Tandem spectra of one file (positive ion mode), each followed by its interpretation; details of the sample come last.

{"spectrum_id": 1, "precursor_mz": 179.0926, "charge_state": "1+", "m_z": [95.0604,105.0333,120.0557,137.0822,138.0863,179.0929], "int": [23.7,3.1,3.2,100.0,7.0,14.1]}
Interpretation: Composition C8H11N4O+; not identified further. Estimated probability 1.00. RT = 5 s.
Peak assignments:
  95.0604 C5H7N2+ loss of C3H4N2O
  137.0822 C6H9N4+ loss of C2H2O
  179.0929 C8H11N4O+ precursor

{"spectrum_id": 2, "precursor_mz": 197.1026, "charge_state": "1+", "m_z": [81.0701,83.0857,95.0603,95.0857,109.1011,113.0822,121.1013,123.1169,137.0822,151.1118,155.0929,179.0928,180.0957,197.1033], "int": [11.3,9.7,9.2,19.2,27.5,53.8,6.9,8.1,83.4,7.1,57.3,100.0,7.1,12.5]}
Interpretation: Ion C8H13N4O2+, likely [M+H]+ of C8H12N4O2; structure open. Estimated probability 0.91. RT = 7 s.
Peak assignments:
  81.0701 C6H9+ loss of C2H4N4O2
  83.0857 C6H11+ loss of C2H2N4O2
  95.0603 C5H7N2+ loss of C3H6N2O2
  113.0822 C4H9N4+ loss of C4H4O2
  137.0822 C6H9N4+ loss of C2H4O2
  155.0929 C6H11N4O+ loss of C2H2O
  179.0928 C8H11N4O+ loss of H2O
  197.1033 C8H13N4O2+ precursor

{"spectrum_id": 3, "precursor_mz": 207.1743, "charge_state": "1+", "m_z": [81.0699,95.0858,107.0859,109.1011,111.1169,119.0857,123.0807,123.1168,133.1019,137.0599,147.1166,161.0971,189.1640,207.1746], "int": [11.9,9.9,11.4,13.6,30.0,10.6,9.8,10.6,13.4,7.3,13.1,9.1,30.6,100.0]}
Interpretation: Ion C14H23O+, likely [M+H]+ of C14H22O; structure open. Likely class: Organooxygen compounds. Estimated probability 0.91. RT = 7 s.
Peak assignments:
  81.0699 C6H9+ loss of C8H14O
  95.0858 C7H11+ loss of C7H12O
  107.0859 C8H11+ loss of C6H12O
  109.1011 C8H13+ loss of C6H10O
  111.1169 C8H15+ loss of C6H8O
  119.0857 C9H11+ loss of C5H12O
  123.0807 C8H11O+ loss of C6H12
  123.1168 C9H15+ loss of C5H8O
  133.1019 C10H13+ loss of C4H10O
  147.1166 C11H15+ loss of C3H8O
  189.1640 C14H21+ loss of H2O
  207.1746 C14H23O+ precursor

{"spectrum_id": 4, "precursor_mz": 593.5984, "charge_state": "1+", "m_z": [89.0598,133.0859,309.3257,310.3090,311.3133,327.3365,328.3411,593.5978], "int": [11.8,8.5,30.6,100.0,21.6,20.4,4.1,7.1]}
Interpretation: Composition C38H77N2O2+; not identified further. Likely class: Fatty Acyls. Estimated probability 1.00. RT = 11 s.
Peak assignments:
  309.3257 C20H41N2+
  310.3090 C20H40NO+
  327.3365 C20H43N2O+
  593.5978 C38H77N2O2+ precursor

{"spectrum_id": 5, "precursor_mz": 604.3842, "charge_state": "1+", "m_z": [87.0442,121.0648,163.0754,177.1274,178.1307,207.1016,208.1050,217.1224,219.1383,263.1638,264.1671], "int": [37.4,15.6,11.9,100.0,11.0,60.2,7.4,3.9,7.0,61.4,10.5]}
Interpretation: Cc1cc(CCC(=O)OCCOCCOCCOC(=O)CCc2cc(C)c(O)c(C(C)(C)C)c2)cc(C(C)(C)C)c1O or a close isomer (C34H50O8, [M+NH4]+). Estimated probability 0.94. RT = 13 s.
Chance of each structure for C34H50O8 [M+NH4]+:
  Cc1cc(CCC(=O)OCCOCCOCCOC(=O)CCc2cc(C)c(O)c(C(C)(C)C)c2)cc(C(C)(C)C)c1O, p=0.43
  other, p=0.57
Peak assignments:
  87.0442 C4H7O2+
  121.0648 C8H9O+
  163.0754 C10H11O2+
  177.1274 C12H17O+
  207.1016 C12H15O3+
  219.1383 C14H19O2+
  263.1638 C16H23O3+

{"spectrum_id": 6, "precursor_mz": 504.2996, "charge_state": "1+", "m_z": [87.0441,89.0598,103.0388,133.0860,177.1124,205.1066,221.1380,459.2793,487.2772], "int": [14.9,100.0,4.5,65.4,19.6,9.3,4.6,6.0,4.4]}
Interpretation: Ion C21H46NO12+, likely [M+NH4]+ of C21H42O12; structure open. Likely class: Carboxylic acids and derivatives. Estimated probability 0.98. RT = 15 s.
Chance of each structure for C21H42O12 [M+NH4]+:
  O=C(O)CCOCCOCCOCCOCCOCCOCCOCCOCCOCCO, p=0.15
  COC(=O)COCCOCCOCCOCCOCCOCCOCCOCCOCCO, p=0.07
  other, p=0.78
Peak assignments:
  87.0441 C4H7O2+
  89.0598 C4H9O2+
  103.0388 C4H7O3+
  133.0860 C6H13O3+
  177.1124 C8H17O4+
  205.1066 C9H17O5+
  221.1380 C10H21O5+
  459.2793 C20H43O11+ loss of CH3NO
  487.2772 C21H43O12+ loss of NH3

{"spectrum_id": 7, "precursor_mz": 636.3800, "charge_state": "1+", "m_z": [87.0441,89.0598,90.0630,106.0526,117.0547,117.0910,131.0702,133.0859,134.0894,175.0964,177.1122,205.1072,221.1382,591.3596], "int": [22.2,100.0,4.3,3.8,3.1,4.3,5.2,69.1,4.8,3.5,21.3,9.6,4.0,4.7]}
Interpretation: Ion C27H58NO15+, likely [M+NH4]+ of C27H54O15; structure open. Likely class: Carboxylic acids and derivatives. Estimated probability 0.98. RT = 16 s.
Chance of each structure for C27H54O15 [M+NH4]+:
  O=C(O)CCOCCOCCOCCOCCOCCOCCOCCOCCOCCOCCOCCOCCO, p=0.18
  COC(=O)COCCOCCOCCOCCOCCOCCOCCOCCOCCOCCOCCOCCO, p=0.13
  O=COCCOCCOCCOCCOCCOCCOCCOCCOCCOCCOCCOCCOCCO (in silico), p=0.05
  other, p=0.64
Peak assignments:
  87.0441 C4H7O2+
  89.0598 C4H9O2+
  117.0910 C6H13O2+
  131.0702 C6H11O3+
  133.0859 C6H13O3+
  177.1122 C8H17O4+
  205.1072 C9H17O5+
  221.1382 C10H21O5+
  591.3596 C26H55O14+ loss of CH3NO

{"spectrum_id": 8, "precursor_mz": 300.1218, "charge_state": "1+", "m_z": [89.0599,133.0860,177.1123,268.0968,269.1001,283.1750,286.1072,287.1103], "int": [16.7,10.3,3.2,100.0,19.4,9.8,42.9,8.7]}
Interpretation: Ion C17H18NO4+, likely [M+H]+ of C17H17NO4; structure open. Estimated probability 0.94. RT = 19 s.
Chance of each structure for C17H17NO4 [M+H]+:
  COC(=O)c1cc2cc3c4c(c2oc1=O)CCCN4CCC3 (in silico), p=0.20
  other, p=0.80
Peak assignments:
  268.0968 C16H14NO3+ loss of CH4O
  286.1072 C16H16NO4+ loss of CH2

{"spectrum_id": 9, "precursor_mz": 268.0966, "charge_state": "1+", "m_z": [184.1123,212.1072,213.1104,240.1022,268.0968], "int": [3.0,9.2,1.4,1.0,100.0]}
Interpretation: Composition C16H14NO3+; not identified further. Estimated probability 0.99. RT = 20 s.
Chance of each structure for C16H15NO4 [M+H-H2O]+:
  Coumarin 343, O=C(O)c1cc2cc3c4c(c2oc1=O)CCCN4CCC3, p=0.30
  other, p=0.70
Peak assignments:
  184.1123 C13H14N+ loss of C3O3
  212.1072 C14H14NO+ loss of C2O2
  240.1022 C15H14NO2+ loss of CO
  268.0968 C16H14NO3+ precursor

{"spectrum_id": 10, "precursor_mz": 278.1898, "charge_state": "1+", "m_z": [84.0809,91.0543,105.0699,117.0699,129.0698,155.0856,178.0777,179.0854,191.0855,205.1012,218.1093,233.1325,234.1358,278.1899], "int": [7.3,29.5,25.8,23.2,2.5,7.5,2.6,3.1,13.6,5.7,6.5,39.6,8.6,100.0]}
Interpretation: C20H23N, seen as [M+H]+. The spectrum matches Amitriptyline, CN(C)CCC=C1c2ccccc2CCc2ccccc21 (MSI level 2). Regioisomers cannot be ruled out by MS2. RT = 43 s.
Peak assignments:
  84.0809 C5H10N+ loss of C15H14
  91.0543 C7H7+ benzyl/tropylium
  105.0699 C8H9+ loss of C12H15N
  117.0699 C9H9+ loss of C11H15N
  129.0698 C10H9+ loss of C10H15N
  155.0856 C12H11+ loss of C8H13N
  179.0854 C14H11+ loss of C6H13N
  191.0855 C15H11+ loss of C5H13N
  205.1012 C16H13+ from *C=C1c2ccccc2CCc2ccccc21
  218.1093 C17H14+•
  233.1325 C18H17+ loss of C2H7N
  278.1899 C20H24N+ precursor

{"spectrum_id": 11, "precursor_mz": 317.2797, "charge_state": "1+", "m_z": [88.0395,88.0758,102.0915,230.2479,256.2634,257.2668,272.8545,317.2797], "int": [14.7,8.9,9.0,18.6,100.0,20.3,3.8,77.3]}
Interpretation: Composition C17H37N2O3+; not identified further. Estimated probability 0.97. RT = 104 s.
Chance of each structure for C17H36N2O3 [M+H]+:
  CCCCCCCCCCCCN(CCO)CCOC(N)=O (in silico), p=0.11
  other, p=0.89
Peak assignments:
  88.0395 C3H6NO2+
  88.0758 C4H10NO+
  102.0915 C5H12NO+
  230.2479 C14H32NO+ loss of C3H5NO2
  256.2634 C16H34NO+ loss of CH3NO2
  317.2797 C17H37N2O3+ precursor

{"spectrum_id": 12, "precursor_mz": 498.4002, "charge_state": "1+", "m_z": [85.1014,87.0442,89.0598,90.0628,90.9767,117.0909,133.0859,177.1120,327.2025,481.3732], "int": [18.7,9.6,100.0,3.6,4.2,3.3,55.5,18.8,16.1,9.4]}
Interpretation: Ion C25H56NO8+, likely [M+NH4]+ of C25H52O8; structure open. Likely class: Organooxygen compounds. Estimated probability 0.98. RT = 140 s.
Chance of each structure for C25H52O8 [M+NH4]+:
  CCCCCCCCCCCOCCOCCOCCOCCOCCOCCOCCO, p=0.50
  other, p=0.50
Peak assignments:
  85.1014 C6H13+
  87.0442 C4H7O2+
  89.0598 C4H9O2+
  133.0859 C6H13O3+
  177.1120 C8H17O4+
  327.2025 C14H31O8+ loss of C11H25N
  481.3732 C25H53O8+ loss of NH3

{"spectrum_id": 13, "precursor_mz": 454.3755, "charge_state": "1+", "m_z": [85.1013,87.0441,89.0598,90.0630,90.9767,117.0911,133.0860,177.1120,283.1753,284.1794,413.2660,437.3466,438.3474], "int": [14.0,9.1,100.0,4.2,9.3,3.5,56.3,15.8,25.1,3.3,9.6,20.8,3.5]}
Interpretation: Ion C23H52NO7+, likely [M+NH4]+ of C23H48O7; structure open. Likely class: Organooxygen compounds. Estimated probability 0.94. RT = 141 s.
Chance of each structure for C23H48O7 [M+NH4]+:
  CCCCCCCCCCCOCCOCCOCCOCCOCCOCCO, p=0.13
  CCCCCCCCCC(C)OCCOCCOCCOCCOCCOCCO (in silico), p=0.11
  CCCCCCC(CCCC)OCCOCCOCCOCCOCCOCCO, p=0.03
  CCCCCCCCC(CC)OCCOCCOCCOCCOCCOCCO (in silico), p=0.03
  other, p=0.70
Peak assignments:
  85.1013 C6H13+
  87.0441 C4H7O2+
  89.0598 C4H9O2+
  133.0860 C6H13O3+
  177.1120 C8H17O4+
  283.1753 C12H27O7+ loss of C11H25N
  437.3466 C23H49O7+ loss of NH3

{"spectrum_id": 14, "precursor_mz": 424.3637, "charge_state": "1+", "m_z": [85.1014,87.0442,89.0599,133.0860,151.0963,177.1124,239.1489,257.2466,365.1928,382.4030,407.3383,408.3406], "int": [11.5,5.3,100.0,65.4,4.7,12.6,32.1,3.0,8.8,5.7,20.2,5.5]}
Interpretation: Laureth-5, CCCCCCCCCCCCOCCOCCOCCOCCOCCO or a close isomer (C22H46O6, [M+NH4]+). Likely class: Organooxygen compounds. Estimated probability 0.93. RT = 148 s.
Chance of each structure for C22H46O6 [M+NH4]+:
  Laureth-5, CCCCCCCCCCCCOCCOCCOCCOCCOCCO, p=0.40
  other, p=0.60
Peak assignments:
  85.1014 C6H13+
  87.0442 C4H7O2+
  151.0963 C6H15O4+
  239.1489 C10H23O6+ loss of C12H27N
  407.3383 C22H47O6+ loss of NH3

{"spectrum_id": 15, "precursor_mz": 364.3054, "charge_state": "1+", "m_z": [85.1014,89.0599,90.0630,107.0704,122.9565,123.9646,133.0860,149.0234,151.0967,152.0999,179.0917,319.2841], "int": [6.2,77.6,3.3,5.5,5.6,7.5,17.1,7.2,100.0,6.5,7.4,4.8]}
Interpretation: Ion C19H42NO5+, likely [M+NH4]+ of C19H38O5; structure open. Estimated probability 0.95. RT = 159 s.
Chance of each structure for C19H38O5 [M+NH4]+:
  2-[2-(2-dodecoxyethoxy)ethoxy]ethyl formate, CCCCCCCCCCCCOCCOCCOCCOC=O, p=0.30
  other, p=0.70
Peak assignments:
  85.1014 C6H13+
  107.0704 C4H11O3+
  151.0967 C6H15O4+
  179.0917 C7H15O5+ loss of C12H27N
  319.2841 C18H39O4+ loss of CH3NO

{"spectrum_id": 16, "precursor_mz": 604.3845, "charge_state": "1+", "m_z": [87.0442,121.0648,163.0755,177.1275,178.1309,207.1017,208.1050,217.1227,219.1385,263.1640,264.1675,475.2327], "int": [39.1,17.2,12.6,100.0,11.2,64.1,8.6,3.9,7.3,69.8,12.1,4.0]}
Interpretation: Cc1cc(CCC(=O)OCCOCCOCCOC(=O)CCc2cc(C)c(O)c(C(C)(C)C)c2)cc(C(C)(C)C)c1O or a close isomer (C34H50O8, [M+NH4]+). Likely class: Benzene and substituted derivatives. Estimated probability 0.94. RT = 161 s.
Chance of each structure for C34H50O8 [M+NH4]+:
  Cc1cc(CCC(=O)OCCOCCOCCOC(=O)CCc2cc(C)c(O)c(C(C)(C)C)c2)cc(C(C)(C)C)c1O, p=0.43
  other, p=0.57
Peak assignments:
  87.0442 C4H7O2+
  121.0648 C8H9O+
  163.0755 C10H11O2+
  177.1275 C12H17O+
  207.1017 C12H15O3+
  219.1385 C14H19O2+
  263.1640 C16H23O3+
  475.2327 C26H35O8+ loss of C8H19N

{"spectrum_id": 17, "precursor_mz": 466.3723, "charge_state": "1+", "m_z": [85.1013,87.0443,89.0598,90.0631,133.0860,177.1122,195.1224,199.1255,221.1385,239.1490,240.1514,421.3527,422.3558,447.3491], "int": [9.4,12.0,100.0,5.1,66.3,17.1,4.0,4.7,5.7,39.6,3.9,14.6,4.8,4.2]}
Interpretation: Ion C24H52NO7+, likely [M+NH4]+ of C24H48O7; structure open. Likely class: Carboxylic acids and derivatives. Estimated probability 0.95. RT = 162 s.
Peak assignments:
  85.1013 C6H13+
  87.0443 C4H7O2+
  239.1490 C10H23O6+
  421.3527 C23H49O6+ loss of CH3NO

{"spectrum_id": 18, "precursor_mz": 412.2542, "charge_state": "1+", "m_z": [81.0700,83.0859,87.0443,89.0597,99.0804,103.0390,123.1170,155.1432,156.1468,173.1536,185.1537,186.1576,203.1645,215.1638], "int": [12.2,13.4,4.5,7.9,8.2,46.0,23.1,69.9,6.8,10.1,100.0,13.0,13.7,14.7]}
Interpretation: Ion C18H38NO9+, likely [M+NH4]+ of C18H34O9; structure open. Estimated probability 0.95. RT = 162 s.
Peak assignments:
  81.0700 C6H9+
  83.0859 C6H11+
  87.0443 C4H7O2+
  89.0597 C4H9O2+
  99.0804 C6H11O+
  103.0390 C4H7O3+
  123.1170 C9H15+
  155.1432 C10H19O+
  173.1536 C10H21O2+
  185.1537 C11H21O2+
  203.1645 C11H23O3+
  215.1638 C12H23O3+ loss of C6H15NO6

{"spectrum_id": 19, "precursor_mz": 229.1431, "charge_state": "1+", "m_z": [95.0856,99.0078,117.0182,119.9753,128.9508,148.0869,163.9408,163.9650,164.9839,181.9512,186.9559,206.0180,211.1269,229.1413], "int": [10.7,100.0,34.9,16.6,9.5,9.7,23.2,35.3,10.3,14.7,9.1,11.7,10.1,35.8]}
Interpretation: Ion C12H21O4+, likely [M+H]+ of C12H20O4; structure open. Likely class: Fatty Acyls. Estimated probability 0.99. RT = 310 s.
Peak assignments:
  95.0856 C7H11+ loss of C5H10O4
  99.0078 C4H3O3+ loss of C8H18O
  117.0182 C4H5O4+ loss of C8H16
  229.1413 C12H21O4+ precursor

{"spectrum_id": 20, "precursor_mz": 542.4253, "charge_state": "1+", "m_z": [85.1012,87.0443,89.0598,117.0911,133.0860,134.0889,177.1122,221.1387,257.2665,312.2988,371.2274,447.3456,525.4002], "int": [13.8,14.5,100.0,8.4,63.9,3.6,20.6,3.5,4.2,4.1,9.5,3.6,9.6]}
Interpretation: Ion C27H60NO9+, likely [M+NH4]+ of C27H56O9; structure open. Likely class: Organooxygen compounds. Estimated probability 0.96. RT = 321 s.
Chance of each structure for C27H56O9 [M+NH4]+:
  CCCCCCCCCCCOCCOCCOCCOCCOCCOCCOCCOCCO, p=0.18
  CCCCCCCCCC(C)OCCOCCOCCOCCOCCOCCOCCOCCO (in silico), p=0.10
  CCCCCCCCC(CC)OCCOCCOCCOCCOCCOCCOCCOCCO (in silico), p=0.04
  other, p=0.68
Peak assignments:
  85.1012 C6H13+
  87.0443 C4H7O2+
  89.0598 C4H9O2+
  117.0911 C6H13O2+
  133.0860 C6H13O3+
  177.1122 C8H17O4+
  371.2274 C16H35O9+ loss of C11H25N
  525.4002 C27H57O9+ loss of NH3

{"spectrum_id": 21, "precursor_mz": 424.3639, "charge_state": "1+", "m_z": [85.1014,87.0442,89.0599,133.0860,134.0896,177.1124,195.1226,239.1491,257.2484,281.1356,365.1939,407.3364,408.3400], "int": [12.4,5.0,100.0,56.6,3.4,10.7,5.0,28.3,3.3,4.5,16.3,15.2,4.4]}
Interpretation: Laureth-5, CCCCCCCCCCCCOCCOCCOCCOCCOCCO or a close isomer (C22H46O6, [M+NH4]+). Likely class: Organooxygen compounds. Estimated probability 0.93. RT = 328 s.
Chance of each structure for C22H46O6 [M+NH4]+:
  Laureth-5, CCCCCCCCCCCCOCCOCCOCCOCCOCCO, p=0.40
  other, p=0.60
Peak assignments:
  85.1014 C6H13+
  87.0442 C4H7O2+
  195.1226 C8H19O5+
  239.1491 C10H23O6+ loss of C12H27N
  407.3364 C22H47O6+ loss of NH3

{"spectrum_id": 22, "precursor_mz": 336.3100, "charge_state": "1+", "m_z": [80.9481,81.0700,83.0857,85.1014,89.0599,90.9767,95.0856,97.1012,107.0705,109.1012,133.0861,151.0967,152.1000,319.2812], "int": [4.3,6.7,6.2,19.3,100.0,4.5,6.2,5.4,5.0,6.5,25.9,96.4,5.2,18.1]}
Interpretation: Triethylene Glycol Monododecyl Ether, CCCCCCCCCCCCOCCOCCOCCO or a close isomer (C18H38O4, [M+NH4]+). Likely class: Organooxygen compounds. Estimated probability 0.93. RT = 330 s.
Chance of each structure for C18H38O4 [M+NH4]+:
  Triethylene Glycol Monododecyl Ether, CCCCCCCCCCCCOCCOCCOCCO, p=0.35
  2-[2-[2-(10-methylundecoxy)ethoxy]ethoxy]ethanol, CC(C)CCCCCCCCCOCCOCCOCCO, p=0.06
  2-[2-[2-(3-methylundecoxy)ethoxy]ethoxy]ethanol, CCCCCCCCC(C)CCOCCOCCOCCO, p=0.05
  2-[2-[2-(9-methylundecoxy)ethoxy]ethoxy]ethanol, CCC(C)CCCCCCCCOCCOCCOCCO, p=0.04
  2-[2-[2-(5-methylundecoxy)ethoxy]ethoxy]ethanol, CCCCCCC(C)CCCCOCCOCCOCCO, p=0.03
  other, p=0.47
Peak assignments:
  81.0700 C6H9+
  83.0857 C6H11+
  85.1014 C6H13+
  95.0856 C7H11+
  97.1012 C7H13+
  107.0705 C4H11O3+
  109.1012 C8H13+
  151.0967 C6H15O4+ loss of C12H27N

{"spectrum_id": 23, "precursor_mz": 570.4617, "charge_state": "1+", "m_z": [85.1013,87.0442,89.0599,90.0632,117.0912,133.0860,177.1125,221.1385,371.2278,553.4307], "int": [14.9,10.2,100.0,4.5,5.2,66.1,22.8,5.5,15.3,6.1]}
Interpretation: Ion C29H64NO9+, likely [M+NH4]+ of C29H60O9; structure open. Likely class: Organooxygen compounds. Estimated probability 0.95. RT = 331 s.
Chance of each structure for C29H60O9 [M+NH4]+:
  CCCCCCCCCCCC(C)OCCOCCOCCOCCOCCOCCOCCOCCO, p=0.26
  CCCCCCCCCCCCCOCCOCCOCCOCCOCCOCCOCCOCCO, p=0.14
  CCCCCCCCCCC(CC)OCCOCCOCCOCCOCCOCCOCCOCCO (in silico), p=0.04
  CCCCCCC(CCCCCC)OCCOCCOCCOCCOCCOCCOCCOCCO (in silico), p=0.03
  other, p=0.53
Peak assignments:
  85.1013 C6H13+
  87.0442 C4H7O2+
  89.0599 C4H9O2+
  117.0912 C6H13O2+
  133.0860 C6H13O3+
  177.1125 C8H17O4+
  221.1385 C10H21O5+
  371.2278 C16H35O9+ loss of C13H29N
  553.4307 C29H61O9+ loss of NH3

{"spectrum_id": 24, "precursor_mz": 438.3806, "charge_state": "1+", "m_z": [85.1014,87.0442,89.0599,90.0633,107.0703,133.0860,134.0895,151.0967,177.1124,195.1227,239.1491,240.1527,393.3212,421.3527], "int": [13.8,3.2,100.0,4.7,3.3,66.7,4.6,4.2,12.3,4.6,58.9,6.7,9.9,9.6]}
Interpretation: Ion C23H52NO6+, likely [M+NH4]+ of C23H48O6; structure open. Likely class: Organooxygen compounds. Estimated probability 0.99. RT = 332 s.
Chance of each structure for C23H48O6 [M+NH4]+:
  2-[2-[2-[2-(2-tridecoxyethoxy)ethoxy]ethoxy]ethoxy]ethanol, CCCCCCCCCCCCCOCCOCCOCCOCCOCCO, p=0.30
  other, p=0.70
Peak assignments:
  85.1014 C6H13+
  151.0967 C6H15O4+
  195.1227 C8H19O5+
  239.1491 C10H23O6+ loss of C13H29N
  393.3212 C21H45O6+ loss of C2H7N
  421.3527 C23H49O6+ loss of NH3

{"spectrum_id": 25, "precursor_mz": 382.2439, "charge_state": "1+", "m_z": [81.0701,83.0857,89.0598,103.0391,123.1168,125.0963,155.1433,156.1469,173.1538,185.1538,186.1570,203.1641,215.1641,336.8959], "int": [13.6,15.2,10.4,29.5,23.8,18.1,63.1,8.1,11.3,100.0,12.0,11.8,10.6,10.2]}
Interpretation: Ion C17H36NO8+, likely [M+NH4]+ of C17H32O8; structure open. Estimated probability 0.92. RT = 339 s.
Peak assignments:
  81.0701 C6H9+
  83.0857 C6H11+
  89.0598 C4H9O2+
  103.0391 C4H7O3+
  123.1168 C9H15+
  125.0963 C8H13O+
  155.1433 C10H19O+
  173.1538 C10H21O2+
  185.1538 C11H21O2+ loss of C6H15NO6
  203.1641 C11H23O3+ loss of C6H13NO5
  215.1641 C12H23O3+ loss of C5H13NO5

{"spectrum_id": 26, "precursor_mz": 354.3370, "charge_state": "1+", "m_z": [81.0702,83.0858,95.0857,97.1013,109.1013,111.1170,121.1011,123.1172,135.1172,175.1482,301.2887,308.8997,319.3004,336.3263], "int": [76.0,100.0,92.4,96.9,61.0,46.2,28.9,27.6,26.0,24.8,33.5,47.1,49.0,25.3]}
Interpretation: Ion C22H44NO2+, likely [M+H]+ of C22H43NO2; structure open. Estimated probability 0.82. RT = 341 s.
Peak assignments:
  81.0702 C6H9+
  83.0858 C6H11+
  95.0857 C7H11+
  97.1013 C7H13+
  109.1013 C8H13+
  111.1170 C8H15+
  121.1011 C9H13+
  123.1172 C9H15+
  135.1172 C10H15+
  175.1482 C13H19+ loss of C9H25NO2
  301.2887 C22H37+ loss of 2 H2O + NH3
  319.3004 C22H39O+ loss of H2O + NH3
  336.3263 C22H42NO+ loss of H2O

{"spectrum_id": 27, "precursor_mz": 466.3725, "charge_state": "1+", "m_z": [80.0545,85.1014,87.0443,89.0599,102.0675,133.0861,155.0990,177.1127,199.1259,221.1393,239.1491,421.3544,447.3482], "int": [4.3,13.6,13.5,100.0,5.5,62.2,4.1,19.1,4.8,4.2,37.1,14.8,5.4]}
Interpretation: Ion C24H52NO7+, likely [M+NH4]+ of C24H48O7; structure open. Likely class: Carboxylic acids and derivatives. Estimated probability 0.94. RT = 343 s.
Peak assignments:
  85.1014 C6H13+
  87.0443 C4H7O2+
  239.1491 C10H23O6+
  421.3544 C23H49O6+ loss of CH3NO

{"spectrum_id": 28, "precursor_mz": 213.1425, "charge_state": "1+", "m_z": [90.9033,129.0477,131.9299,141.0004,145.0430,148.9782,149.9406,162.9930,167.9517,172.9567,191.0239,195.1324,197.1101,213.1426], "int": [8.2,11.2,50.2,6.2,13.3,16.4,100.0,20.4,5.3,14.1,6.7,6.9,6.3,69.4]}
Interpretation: Unassigned. RT = 353 s

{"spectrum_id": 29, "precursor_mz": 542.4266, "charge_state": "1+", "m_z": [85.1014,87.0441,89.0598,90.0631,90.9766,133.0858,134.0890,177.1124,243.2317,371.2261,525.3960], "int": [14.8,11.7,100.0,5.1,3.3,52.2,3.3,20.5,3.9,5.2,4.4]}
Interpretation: Ion C27H60NO9+, likely [M+NH4]+ of C27H56O9; structure open. Estimated probability 0.96. RT = 540 s.
Chance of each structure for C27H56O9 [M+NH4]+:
  CCCCCCCCCCCOCCOCCOCCOCCOCCOCCOCCOCCO, p=0.18
  CCCCCCCCCC(C)OCCOCCOCCOCCOCCOCCOCCOCCO (in silico), p=0.10
  CCCCCCCCC(CC)OCCOCCOCCOCCOCCOCCOCCOCCO (in silico), p=0.04
  other, p=0.68
Peak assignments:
  85.1014 C6H13+
  87.0441 C4H7O2+
  89.0598 C4H9O2+
  133.0858 C6H13O3+
  177.1124 C8H17O4+
  371.2261 C16H35O9+ loss of C11H25N

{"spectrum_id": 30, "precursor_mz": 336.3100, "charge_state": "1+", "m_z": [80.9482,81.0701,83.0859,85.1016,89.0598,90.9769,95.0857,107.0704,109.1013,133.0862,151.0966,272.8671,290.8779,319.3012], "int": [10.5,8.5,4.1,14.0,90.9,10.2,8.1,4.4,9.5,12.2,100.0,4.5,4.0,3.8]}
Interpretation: Triethylene Glycol Monododecyl Ether, CCCCCCCCCCCCOCCOCCOCCO or a close isomer (C18H38O4, [M+NH4]+). Likely class: Organooxygen compounds. Estimated probability 0.92. RT = 549 s.
Chance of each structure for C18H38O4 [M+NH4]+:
  Triethylene Glycol Monododecyl Ether, CCCCCCCCCCCCOCCOCCOCCO, p=0.38
  2-[2-(2-dodecan-2-yloxyethoxy)ethoxy]ethanol, CCCCCCCCCCC(C)OCCOCCOCCO, p=0.05
  2-[2-(2-dodecan-3-yloxyethoxy)ethoxy]ethanol, CCCCCCCCCC(CC)OCCOCCOCCO, p=0.04
  other, p=0.53
Peak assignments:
  81.0701 C6H9+
  83.0859 C6H11+
  85.1016 C6H13+
  95.0857 C7H11+
  107.0704 C4H11O3+
  109.1013 C8H13+
  151.0966 C6H15O4+ loss of C12H27N

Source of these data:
Instrument: Q Exactive
Run type: blank
Project: ONR RatStudy
Keywords: Sleep Deprivation
